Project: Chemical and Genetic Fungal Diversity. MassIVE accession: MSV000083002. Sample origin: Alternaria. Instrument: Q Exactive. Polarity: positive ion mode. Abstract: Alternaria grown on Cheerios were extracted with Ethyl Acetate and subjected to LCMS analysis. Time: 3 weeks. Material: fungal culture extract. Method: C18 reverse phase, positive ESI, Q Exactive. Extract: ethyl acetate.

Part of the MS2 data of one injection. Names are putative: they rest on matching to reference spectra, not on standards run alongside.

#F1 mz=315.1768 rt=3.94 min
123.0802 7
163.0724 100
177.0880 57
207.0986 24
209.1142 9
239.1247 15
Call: Ion formula C12H23N6O4+; adduct and structure open. This ion alone may not settle the call.
Annotated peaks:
m/z 123.0802 C8H11O+
m/z 163.0724 C6H7N6+
m/z 209.1142 C8H13N6O+
m/z 239.1247 C9H15N6O2+ (loss of C3H8O2)

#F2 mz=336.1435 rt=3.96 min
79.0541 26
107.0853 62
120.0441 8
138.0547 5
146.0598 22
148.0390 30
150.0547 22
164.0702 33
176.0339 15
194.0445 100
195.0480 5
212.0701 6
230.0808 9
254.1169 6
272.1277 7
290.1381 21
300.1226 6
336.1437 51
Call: Ion C17H22NO6+, likely [M+H]+ of C17H21NO6; structure open. Likely class: Carboxylic acids and derivatives.
Annotated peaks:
m/z 79.0541 C6H7+
m/z 107.0853 C8H11+
m/z 120.0441 C7H6NO+
m/z 138.0547 C7H8NO2+
m/z 146.0598 C9H8NO+
m/z 148.0390 C8H6NO2+
m/z 150.0547 C8H8NO2+
m/z 164.0702 C9H10NO2+
m/z 176.0339 C9H6NO3+
m/z 194.0445 C9H8NO4+
m/z 230.0808 C13H12NO3+
m/z 254.1169 C16H16NO2+ (loss of CH6O4)
m/z 272.1277 C16H18NO3+ (loss of CH2O2 + H2O)
m/z 290.1381 C16H20NO4+ (loss of CH2O2)
m/z 300.1226 C17H18NO4+ (loss of 2 H2O)
m/z 336.1437 C17H22NO6+ (precursor)

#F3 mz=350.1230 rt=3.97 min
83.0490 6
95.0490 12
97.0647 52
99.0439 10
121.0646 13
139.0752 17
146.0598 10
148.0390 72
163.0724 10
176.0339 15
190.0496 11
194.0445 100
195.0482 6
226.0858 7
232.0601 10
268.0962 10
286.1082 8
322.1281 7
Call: Ion C17H20NO7+, likely [M+H]+ of C17H19NO7; structure open.
Annotated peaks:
m/z 83.0490 C5H7O+
m/z 95.0490 C6H7O+
m/z 97.0647 C6H9O+
m/z 99.0439 C5H7O2+
m/z 121.0646 C8H9O+
m/z 139.0752 C8H11O2+
m/z 146.0598 C9H8NO+
m/z 148.0390 C8H6NO2+
m/z 176.0339 C9H6NO3+
m/z 190.0496 C10H8NO3+
m/z 194.0445 C9H8NO4+
m/z 226.0858 C14H12NO2+
m/z 232.0601 C12H10NO4+
m/z 268.0962 C16H14NO3+ (loss of CH6O4)
m/z 322.1281 C16H20NO6+ (loss of CO)

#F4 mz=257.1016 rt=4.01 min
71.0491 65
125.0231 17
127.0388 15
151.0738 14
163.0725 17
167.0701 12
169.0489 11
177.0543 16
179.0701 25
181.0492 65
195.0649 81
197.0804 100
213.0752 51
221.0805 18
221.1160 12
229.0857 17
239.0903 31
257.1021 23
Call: Ion C12H17O6+, likely [M+H]+ of C12H16O6; structure open.
Structure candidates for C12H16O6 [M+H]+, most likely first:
CC(O)Cc1cc2c(c(=O)o1)C(O)C(O)C(C)O2 (38%)
3-butanoyl-6-(1,2-dihydroxypropyl)-4-hydroxypyran-2-one, CCCC(=O)c1c(O)cc(C(O)C(C)O)oc1=O (4%)
other (58%)
Annotated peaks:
m/z 71.0491 C4H7O+
m/z 125.0231 C6H5O3+
m/z 127.0388 C6H7O3+
m/z 167.0701 C9H11O3+ (loss of C3H6O3)
m/z 169.0489 C8H9O4+ (loss of C4H8O2)
m/z 177.0543 C10H9O3+ (loss of C2H8O3)
m/z 179.0701 C10H11O3+ (loss of C2H6O3)
m/z 181.0492 C9H9O4+ (loss of C3H8O2)
m/z 195.0649 C10H11O4+ (loss of C2H6O2)
m/z 197.0804 C10H13O4+ (loss of C2H4O2)
m/z 213.0752 C10H13O5+ (loss of C2H4O)
m/z 221.0805 C12H13O4+ (loss of 2 H2O)
m/z 239.0903 C12H15O5+ (loss of H2O)
m/z 257.1021 C12H17O6+ (precursor)

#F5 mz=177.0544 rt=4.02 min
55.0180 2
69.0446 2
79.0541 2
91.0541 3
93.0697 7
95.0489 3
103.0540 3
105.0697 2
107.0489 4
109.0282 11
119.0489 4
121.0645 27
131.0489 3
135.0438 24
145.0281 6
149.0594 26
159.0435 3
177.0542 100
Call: Ion formula C10H9O3+; adduct and structure open.
Annotated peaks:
m/z 55.0180 C3H3O+
m/z 79.0541 C6H7+ (loss of C4H2O3)
m/z 91.0541 C7H7+ (loss of C3H2O3)
m/z 93.0697 C7H9+ (loss of C3O3)
m/z 95.0489 C6H7O+ (loss of C4H2O2)
m/z 103.0540 C8H7+ (loss of C2H2O3)
m/z 105.0697 C8H9+ (loss of C2O3)
m/z 107.0489 C7H7O+ (loss of C3H2O2)
m/z 109.0282 C6H5O2+ (loss of C4H4O)
m/z 119.0489 C8H7O+ (loss of C2H2O2)
m/z 121.0645 C8H9O+ (loss of C2O2)
m/z 131.0489 C9H7O+ (loss of CH2O2)
m/z 135.0438 C8H7O2+ (loss of C2H2O)
m/z 145.0281 C9H5O2+ (loss of CH4O)
m/z 149.0594 C9H9O2+ (loss of CO)
m/z 159.0435 C10H7O2+ (loss of H2O)
m/z 177.0542 C10H9O3+ (precursor)

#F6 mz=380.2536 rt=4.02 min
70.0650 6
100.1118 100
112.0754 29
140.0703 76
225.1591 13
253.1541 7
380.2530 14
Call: Ion formula C20H34N3O4+; adduct and structure open.
Annotated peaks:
m/z 70.0650 C4H8N+
m/z 100.1118 C6H14N+
m/z 112.0754 C6H10NO+
m/z 140.0703 C7H10NO2+
m/z 225.1591 C12H21N2O2+
m/z 253.1541 C13H21N2O3+
m/z 380.2530 C20H34N3O4+ (precursor)

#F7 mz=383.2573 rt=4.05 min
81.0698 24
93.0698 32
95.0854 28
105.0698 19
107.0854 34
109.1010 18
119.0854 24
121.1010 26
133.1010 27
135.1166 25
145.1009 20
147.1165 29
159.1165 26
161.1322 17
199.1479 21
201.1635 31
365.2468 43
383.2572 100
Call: Ion formula probably C25H35O3+.
Annotated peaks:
m/z 81.0698 C6H9+
m/z 93.0698 C7H9+
m/z 95.0854 C7H11+
m/z 105.0698 C8H9+
m/z 107.0854 C8H11+
m/z 109.1010 C8H13+
m/z 119.0854 C9H11+
m/z 121.1010 C9H13+
m/z 133.1010 C10H13+
m/z 135.1166 C10H15+
m/z 145.1009 C11H13+
m/z 147.1165 C11H15+
m/z 159.1165 C12H15+
m/z 161.1322 C12H17+
m/z 199.1479 C15H19+
m/z 201.1635 C15H21+
m/z 365.2468 C25H33O2+ (loss of H2O)
m/z 383.2572 C25H35O3+ (precursor)

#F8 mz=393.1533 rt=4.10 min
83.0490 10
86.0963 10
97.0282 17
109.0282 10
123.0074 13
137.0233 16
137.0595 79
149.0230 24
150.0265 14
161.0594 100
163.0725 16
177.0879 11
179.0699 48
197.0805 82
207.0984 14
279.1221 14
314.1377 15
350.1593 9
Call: Ion formula C20H25O8+; adduct and structure open.
Annotated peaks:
m/z 83.0490 C5H7O+
m/z 97.0282 C5H5O2+
m/z 109.0282 C6H5O2+
m/z 137.0233 C7H5O3+
m/z 137.0595 C8H9O2+
m/z 149.0230 C8H5O3+
m/z 161.0594 C10H9O2+
m/z 179.0699 C10H11O3+
m/z 197.0805 C10H13O4+
m/z 279.1221 C15H19O5+

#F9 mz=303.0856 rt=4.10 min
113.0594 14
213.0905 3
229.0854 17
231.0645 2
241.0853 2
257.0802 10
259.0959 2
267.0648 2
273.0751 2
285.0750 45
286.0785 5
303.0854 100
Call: Ion C16H15O6+, likely [M+H]+ of C16H14O6; structure open.
Annotated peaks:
m/z 113.0594 C6H9O2+
m/z 213.0905 C14H13O2+ (loss of C2H2O4)
m/z 229.0854 C14H13O3+ (loss of C2H2O3)
m/z 231.0645 C13H11O4+ (loss of C3H4O2)
m/z 241.0853 C15H13O3+ (loss of CH2O3)
m/z 257.0802 C15H13O4+ (loss of CH2O2)
m/z 259.0959 C15H15O4+ (loss of CO2)
m/z 267.0648 C16H11O4+ (loss of 2 H2O)
m/z 273.0751 C15H13O5+ (loss of CH2O)
m/z 285.0750 C16H13O5+ (loss of H2O)
m/z 303.0854 C16H15O6+ (precursor)

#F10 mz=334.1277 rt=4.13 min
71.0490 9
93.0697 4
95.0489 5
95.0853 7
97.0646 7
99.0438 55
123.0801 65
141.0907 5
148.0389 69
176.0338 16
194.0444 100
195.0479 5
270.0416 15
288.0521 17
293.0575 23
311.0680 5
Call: Ion formula C17H20NO6+; adduct and structure open.
Annotated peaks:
m/z 71.0490 C4H7O+
m/z 93.0697 C7H9+
m/z 95.0489 C6H7O+
m/z 95.0853 C7H11+
m/z 97.0646 C6H9O+
m/z 99.0438 C5H7O2+
m/z 123.0801 C8H11O+
m/z 141.0907 C8H13O2+
m/z 148.0389 C8H6NO2+
m/z 176.0338 C9H6NO3+
m/z 194.0444 C9H8NO4+

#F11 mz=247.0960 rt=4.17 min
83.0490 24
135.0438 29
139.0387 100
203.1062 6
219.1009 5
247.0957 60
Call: Ion formula C14H15O4+; adduct and structure open.
Structure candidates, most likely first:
COc1cc(-c2c(C)cccc2O)oc(=O)c1C as [M+H]+ (in silico) (7%)
Infectopyrone, COc1cc(C(C)=CC(C)=CC(=O)O)oc(=O)c1C as [M+H-H2O]+ (6%)
COc1cc(=O)oc(C=CC=CC=CC=O)c1C as [M+H]+ (in silico) (3%)
other (84%)
Annotated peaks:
m/z 83.0490 C5H7O+
m/z 135.0438 C8H7O2+
m/z 139.0387 C7H7O3+
m/z 203.1062 C13H15O2+ (loss of CO2)
m/z 219.1009 C13H15O3+ (loss of CO)
m/z 247.0957 C14H15O4+ (precursor)

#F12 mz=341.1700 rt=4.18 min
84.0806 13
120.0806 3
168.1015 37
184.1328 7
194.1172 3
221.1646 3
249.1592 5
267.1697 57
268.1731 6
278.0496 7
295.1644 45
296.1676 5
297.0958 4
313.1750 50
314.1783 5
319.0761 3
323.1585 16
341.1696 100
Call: Ion C16H25N2O6+, likely [M+H]+ of C16H24N2O6; structure open.
Annotated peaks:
m/z 84.0806 C5H10N+
m/z 120.0806 C8H10N+
m/z 168.1015 C9H14NO2+
m/z 184.1328 C10H18NO2+
m/z 194.1172 C11H16NO2+
m/z 221.1646 C13H21N2O+
m/z 249.1592 C14H21N2O2+ (loss of C2H4O4)
m/z 267.1697 C14H23N2O3+ (loss of C2H2O3)
m/z 295.1644 C15H23N2O4+ (loss of CH2O2)
m/z 313.1750 C15H25N2O5+ (loss of CO)
m/z 323.1585 C16H23N2O5+ (loss of H2O)
m/z 341.1696 C16H25N2O6+ (precursor)

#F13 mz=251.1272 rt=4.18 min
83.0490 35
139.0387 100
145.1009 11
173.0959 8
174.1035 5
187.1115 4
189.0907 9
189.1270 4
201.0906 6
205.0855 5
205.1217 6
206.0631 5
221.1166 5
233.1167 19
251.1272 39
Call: Ion formula C14H19O4+; adduct and structure open. Likely class: Pyrans.
Annotated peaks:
m/z 83.0490 C5H7O+
m/z 139.0387 C7H7O3+
m/z 145.1009 C11H13+
m/z 173.0959 C12H13O+ (loss of C2H6O3)
m/z 187.1115 C13H15O+ (loss of CH2O2 + H2O)
m/z 189.0907 C12H13O2+ (loss of C2H6O2)
m/z 189.1270 C13H17O+ (loss of CH2O3)
m/z 201.0906 C13H13O2+ (loss of CH6O2)
m/z 205.0855 C12H13O3+ (loss of C2H6O)
m/z 205.1217 C13H17O2+ (loss of CH2O2)
m/z 221.1166 C13H17O3+ (loss of CH2O)
m/z 233.1167 C14H17O3+ (loss of H2O)
m/z 251.1272 C14H19O4+ (precursor)

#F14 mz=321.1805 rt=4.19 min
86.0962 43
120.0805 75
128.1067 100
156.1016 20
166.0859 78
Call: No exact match. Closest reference: Valylphenylalanine, CC(C)C(N)C(=O)NC(Cc1ccccc1)C(=O)O ([M+H]+ 265.1547), shifted by +56.0262 (+C3H4O). Likely C17H24N2O4, observed as [M+H]+. The formula is firmer than the structure.
Annotated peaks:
m/z 120.0805 C8H10N+
m/z 128.1067 C7H14NO+
m/z 166.0859 C9H12NO2+

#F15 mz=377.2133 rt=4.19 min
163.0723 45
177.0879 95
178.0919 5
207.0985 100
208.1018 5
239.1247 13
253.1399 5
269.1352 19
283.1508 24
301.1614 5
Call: [M+H]+ of C14H28N6O6; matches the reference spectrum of COCN(CO)c1nc(N(COC)COC)nc(N(COC)COC)n1.
Annotated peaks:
m/z 163.0723 C6H7N6+
m/z 177.0879 C7H9N6+
m/z 207.0985 C8H11N6O+
m/z 253.1399 C9H21N2O6+
m/z 283.1508 C11H19N6O3+ (loss of C3H10O3)
m/z 301.1614 C11H21N6O4+ (loss of C3H8O2)

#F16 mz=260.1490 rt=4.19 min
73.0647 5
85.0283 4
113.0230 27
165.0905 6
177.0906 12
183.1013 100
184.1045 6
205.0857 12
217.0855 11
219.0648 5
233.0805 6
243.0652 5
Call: Ion C12H22NO5+, likely [M+NH4]+ of C12H18O5; structure open.
Annotated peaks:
m/z 73.0647 C4H9O+
m/z 85.0283 C4H5O2+
m/z 113.0230 C5H5O3+
m/z 165.0905 C10H13O2+ (loss of C2H9NO3)
m/z 177.0906 C11H13O2+ (loss of CH9NO3)
m/z 183.1013 C10H15O3+ (loss of C2H7NO2)

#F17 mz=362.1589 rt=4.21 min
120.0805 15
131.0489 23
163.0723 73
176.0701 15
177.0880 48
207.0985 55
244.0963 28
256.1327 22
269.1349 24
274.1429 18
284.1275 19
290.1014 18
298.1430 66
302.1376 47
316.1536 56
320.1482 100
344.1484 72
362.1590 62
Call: Ion C19H24NO6+, likely [M+H]+ of C19H23NO6; structure open.
Annotated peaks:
m/z 120.0805 C8H10N+
m/z 131.0489 C9H7O+
m/z 176.0701 C10H10NO2+
m/z 244.0963 C14H14NO3+
m/z 256.1327 C16H18NO2+
m/z 274.1429 C16H20NO3+ (loss of C3H4O3)
m/z 284.1275 C17H18NO3+ (loss of C2H6O3)
m/z 290.1014 C15H16NO5+ (loss of C4H8O)
m/z 298.1430 C18H20NO3+ (loss of CH2O2 + H2O)
m/z 302.1376 C17H20NO4+ (loss of C2H4O2)
m/z 316.1536 C18H22NO4+ (loss of CH2O2)
m/z 320.1482 C17H22NO5+ (loss of C2H2O)
m/z 344.1484 C19H22NO5+ (loss of H2O)
m/z 362.1590 C19H24NO6+ (precursor)

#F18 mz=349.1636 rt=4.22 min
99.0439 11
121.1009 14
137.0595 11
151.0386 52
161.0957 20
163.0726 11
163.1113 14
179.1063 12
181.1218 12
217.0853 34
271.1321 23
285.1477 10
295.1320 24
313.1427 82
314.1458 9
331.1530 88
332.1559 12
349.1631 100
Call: Ion C19H25O6+, likely [M+H]+ of C19H24O6; structure open.
Annotated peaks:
m/z 99.0439 C5H7O2+
m/z 121.1009 C9H13+
m/z 137.0595 C8H9O2+
m/z 151.0386 C8H7O3+
m/z 161.0957 C11H13O+
m/z 163.1113 C11H15O+
m/z 179.1063 C11H15O2+
m/z 181.1218 C11H17O2+
m/z 217.0853 C13H13O3+
m/z 271.1321 C17H19O3+ (loss of C2H6O3)
m/z 285.1477 C18H21O3+ (loss of CH2O2 + H2O)
m/z 295.1320 C19H19O3+ (loss of 3 H2O)
m/z 313.1427 C19H21O4+ (loss of 2 H2O)
m/z 331.1530 C19H23O5+ (loss of H2O)
m/z 349.1631 C19H25O6+ (precursor)

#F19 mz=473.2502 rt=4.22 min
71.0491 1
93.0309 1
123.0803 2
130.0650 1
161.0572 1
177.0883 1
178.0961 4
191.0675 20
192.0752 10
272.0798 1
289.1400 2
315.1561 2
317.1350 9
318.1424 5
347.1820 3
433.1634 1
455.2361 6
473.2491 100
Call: Ion C25H38NaO7+, likely [M+Na]+ of C25H38O7; structure open.
Annotated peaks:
m/z 71.0491 C4H7O+
m/z 93.0309 C4H6NaO+
m/z 123.0803 C8H11O+
m/z 161.0572 C8H10NaO2+
m/z 177.0883 C9H14NaO2+
m/z 191.0675 C9H12NaO3+
m/z 289.1400 C15H22NaO4+
m/z 315.1561 C17H24NaO4+
m/z 317.1350 C16H22NaO5+
m/z 318.1424 C16H23NaO5+•
m/z 347.1820 C18H28NaO5+
m/z 473.2491 C25H38NaO7+ (precursor)

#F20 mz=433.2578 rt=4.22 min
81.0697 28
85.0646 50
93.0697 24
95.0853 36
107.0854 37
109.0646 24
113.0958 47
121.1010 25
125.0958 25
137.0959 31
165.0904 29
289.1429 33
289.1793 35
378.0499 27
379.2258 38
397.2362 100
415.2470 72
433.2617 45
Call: Precursor ion composition C25H37O6+; no structure assigned.
Annotated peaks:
m/z 81.0697 C6H9+
m/z 85.0646 C5H9O+
m/z 93.0697 C7H9+
m/z 95.0853 C7H11+
m/z 107.0854 C8H11+
m/z 109.0646 C7H9O+
m/z 113.0958 C7H13O+
m/z 121.1010 C9H13+
m/z 125.0958 C8H13O+
m/z 137.0959 C9H13O+
m/z 165.0904 C10H13O2+
m/z 289.1429 C17H21O4+
m/z 289.1793 C18H25O3+
m/z 379.2258 C25H31O3+ (loss of 3 H2O)
m/z 397.2362 C25H33O4+ (loss of 2 H2O)
m/z 415.2470 C25H35O5+ (loss of H2O)
m/z 433.2617 C25H37O6+ (precursor)

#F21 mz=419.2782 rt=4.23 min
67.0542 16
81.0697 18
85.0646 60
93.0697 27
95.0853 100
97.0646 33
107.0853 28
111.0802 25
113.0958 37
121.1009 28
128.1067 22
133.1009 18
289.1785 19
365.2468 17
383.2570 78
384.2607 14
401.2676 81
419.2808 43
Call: Formula only (level 4): ion C25H39O5+; adduct uncertain.
Annotated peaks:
m/z 67.0542 C5H7+
m/z 81.0697 C6H9+
m/z 85.0646 C5H9O+
m/z 93.0697 C7H9+
m/z 95.0853 C7H11+
m/z 97.0646 C6H9O+
m/z 107.0853 C8H11+
m/z 111.0802 C7H11O+
m/z 113.0958 C7H13O+
m/z 121.1009 C9H13+
m/z 133.1009 C10H13+
m/z 289.1785 C18H25O3+
m/z 365.2468 C25H33O2+ (loss of 3 H2O)
m/z 383.2570 C25H35O3+ (loss of 2 H2O)
m/z 401.2676 C25H37O4+ (loss of H2O)
m/z 419.2808 C25H39O5+ (precursor)

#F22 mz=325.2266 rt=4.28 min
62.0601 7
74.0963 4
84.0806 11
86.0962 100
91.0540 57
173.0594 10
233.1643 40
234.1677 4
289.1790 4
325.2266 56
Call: Tentative: Denatonium (C21H29N2O, [M]+), CC[N+](CC)(CC(=O)Nc1c(C)cccc1C)Cc1ccccc1, or a close isomer. Class: Organic acids and derivatives > Carboxylic acids and derivatives.
Annotated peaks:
m/z 84.0806 C5H10N+
m/z 86.0962 C5H12N+
m/z 91.0540 C7H7+
m/z 233.1643 C14H21N2O+ (loss of C7H8)
m/z 325.2266 C21H29N2O+ (precursor)

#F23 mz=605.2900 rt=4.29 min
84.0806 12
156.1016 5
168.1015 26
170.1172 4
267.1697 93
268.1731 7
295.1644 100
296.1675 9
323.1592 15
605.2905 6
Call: No confident match or formula.

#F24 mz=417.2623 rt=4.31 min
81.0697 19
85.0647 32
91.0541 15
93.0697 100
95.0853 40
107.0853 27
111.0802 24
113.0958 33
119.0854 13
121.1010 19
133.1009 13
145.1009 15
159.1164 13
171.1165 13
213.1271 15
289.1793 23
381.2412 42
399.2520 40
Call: Ion formula C25H37O5+; adduct and structure open.
Annotated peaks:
m/z 81.0697 C6H9+
m/z 85.0647 C5H9O+
m/z 91.0541 C7H7+
m/z 93.0697 C7H9+
m/z 95.0853 C7H11+
m/z 107.0853 C8H11+
m/z 111.0802 C7H11O+
m/z 113.0958 C7H13O+
m/z 119.0854 C9H11+
m/z 121.1010 C9H13+
m/z 133.1009 C10H13+
m/z 145.1009 C11H13+
m/z 159.1164 C12H15+
m/z 171.1165 C13H15+
m/z 213.1271 C15H17O+
m/z 289.1793 C18H25O3+
m/z 381.2412 C25H33O3+ (loss of 2 H2O)
m/z 399.2520 C25H35O4+ (loss of H2O)

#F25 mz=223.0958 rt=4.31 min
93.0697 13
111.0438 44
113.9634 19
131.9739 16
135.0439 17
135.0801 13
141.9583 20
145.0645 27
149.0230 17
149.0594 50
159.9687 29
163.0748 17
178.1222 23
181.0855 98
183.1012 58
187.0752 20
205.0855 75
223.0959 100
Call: Ion C12H15O4+, likely [M+H]+ of C12H14O4; structure open.
Annotated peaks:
m/z 93.0697 C7H9+
m/z 111.0438 C6H7O2+
m/z 135.0439 C8H7O2+ (loss of C4H8O2)
m/z 135.0801 C9H11O+ (loss of C3H4O3)
m/z 145.0645 C10H9O+ (loss of C2H6O3)
m/z 149.0230 C8H5O3+ (loss of C4H10O)
m/z 149.0594 C9H9O2+ (loss of C3H6O2)
m/z 163.0748 C10H11O2+ (loss of C2H4O2)
m/z 181.0855 C10H13O3+ (loss of C2H2O)
m/z 187.0752 C12H11O2+ (loss of 2 H2O)
m/z 205.0855 C12H13O3+ (loss of H2O)
m/z 223.0959 C12H15O4+ (precursor)

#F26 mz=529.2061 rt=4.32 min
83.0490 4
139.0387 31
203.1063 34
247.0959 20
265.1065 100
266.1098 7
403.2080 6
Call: Ion formula C28H33O10+; adduct and structure open.
Annotated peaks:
m/z 83.0490 C5H7O+
m/z 139.0387 C7H7O3+
m/z 203.1063 C13H15O2+
m/z 247.0959 C14H15O4+
m/z 265.1065 C14H17O5+

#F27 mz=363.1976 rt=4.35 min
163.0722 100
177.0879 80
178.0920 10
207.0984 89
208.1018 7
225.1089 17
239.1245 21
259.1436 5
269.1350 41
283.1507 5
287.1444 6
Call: Ion C13H27N6O6+, likely [M+H]+ of C13H26N6O6; structure open. Likely class: Organonitrogen compounds.
Structure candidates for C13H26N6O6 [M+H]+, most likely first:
COCN(CO)c1nc(N(CO)COC)nc(N(COC)COC)n1 (46%)
COCN(COC)c1nc(N(CO)CO)nc(N(COC)COC)n1 (23%)
other (31%)
Annotated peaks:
m/z 163.0722 C6H7N6+
m/z 177.0879 C7H9N6+
m/z 269.1350 C10H17N6O3+ (loss of C3H10O3)
m/z 283.1507 C11H19N6O3+ (loss of C2H8O3)

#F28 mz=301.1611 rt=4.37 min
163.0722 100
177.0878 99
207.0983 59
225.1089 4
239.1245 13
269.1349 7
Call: Ion C11H21N6O4+, likely [M+H]+ of C11H20N6O4; structure open.
Structure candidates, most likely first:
COCNc1nc(N(CO)COC)nc(N(CO)COC)n1 as [M+H-H2O]+ (18%)
COCNc1nc(NC(C)=O)nc(N(COC)COC)n1 as [M+H]+ (7%)
COCN(CO)c1nc(NCO)nc(N(COC)COC)n1 as [M+H-H2O]+ (6%)
COCNc1nc(N(C)COC)nc(N(C=O)COC)n1 as [M+H]+ (4%)
other (65%)
Annotated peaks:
m/z 163.0722 C6H7N6+
m/z 207.0983 C8H11N6O+ (loss of C3H10O3)
m/z 225.1089 C8H13N6O2+ (loss of C3H8O2)
m/z 239.1245 C9H15N6O2+ (loss of C2H6O2)
m/z 269.1349 C10H17N6O3+ (loss of CH4O)

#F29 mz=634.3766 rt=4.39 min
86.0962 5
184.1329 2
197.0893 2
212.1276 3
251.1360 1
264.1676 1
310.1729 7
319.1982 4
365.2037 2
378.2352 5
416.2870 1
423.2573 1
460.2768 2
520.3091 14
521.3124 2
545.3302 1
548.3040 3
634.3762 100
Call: Ion C30H53N5NaO8+, likely [M+Na]+ of C30H53N5O8; structure open. Likely class: Peptidomimetics.
Annotated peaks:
m/z 86.0962 C5H12N+
m/z 184.1329 C10H18NO2+
m/z 197.0893 C7H14N2NaO3+
m/z 212.1276 C11H18NO3+
m/z 251.1360 C11H20N2NaO3+
m/z 264.1676 C12H23N3NaO2+
m/z 310.1729 C13H25N3NaO4+
m/z 319.1982 C16H28N2NaO3+
m/z 423.2573 C19H36N4NaO5+
m/z 520.3091 C24H43N5NaO6+
m/z 545.3302 C27H46N4NaO6+ (loss of C3H7NO2)
m/z 548.3040 C25H43N5NaO7+ (loss of C5H10O)
m/z 634.3762 C30H53N5NaO8+ (precursor)
